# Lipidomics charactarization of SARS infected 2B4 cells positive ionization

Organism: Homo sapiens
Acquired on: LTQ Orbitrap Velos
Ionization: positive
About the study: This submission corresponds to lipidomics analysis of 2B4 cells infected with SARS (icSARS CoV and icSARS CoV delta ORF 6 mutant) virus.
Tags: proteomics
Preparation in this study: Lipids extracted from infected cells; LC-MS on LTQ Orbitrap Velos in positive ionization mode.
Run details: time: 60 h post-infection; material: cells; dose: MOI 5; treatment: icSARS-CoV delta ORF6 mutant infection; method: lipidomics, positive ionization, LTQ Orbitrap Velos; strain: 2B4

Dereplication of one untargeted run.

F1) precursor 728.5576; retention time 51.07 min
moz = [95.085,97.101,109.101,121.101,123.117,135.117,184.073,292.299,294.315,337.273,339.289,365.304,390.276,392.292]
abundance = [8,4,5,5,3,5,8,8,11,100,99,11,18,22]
ann = ["C7H11+","","C8H13+","C9H13+","","C10H15+","C5H15NO4P+","C20H38N+","C20H40N+","C21H37O3+","C21H39O3+","C23H41O3+","C20H41NO4P+","C20H43NO4P+"]
Result: C41H79NO7P+; most likely C41H78NO7P as [M+H]+. No structure assigned. Likely class: Glycerophospholipids.

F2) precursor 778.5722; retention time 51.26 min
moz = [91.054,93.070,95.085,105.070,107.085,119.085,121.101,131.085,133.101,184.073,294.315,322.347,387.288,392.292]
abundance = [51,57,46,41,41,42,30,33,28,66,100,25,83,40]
ann = ["C7H7+","C7H9+","C7H11+","C8H9+","C8H11+","C9H11+","C9H13+","C10H11+","C10H13+","C5H15NO4P+","C20H40N+","C22H44N+","C25H39O3+",""]
Result: The ion is C45H81NO7P+.

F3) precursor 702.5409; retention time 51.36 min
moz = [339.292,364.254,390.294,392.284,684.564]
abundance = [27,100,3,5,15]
ann = ["C24H37N+•","","","",""]
Result: The ion is C39H77NO7P+.
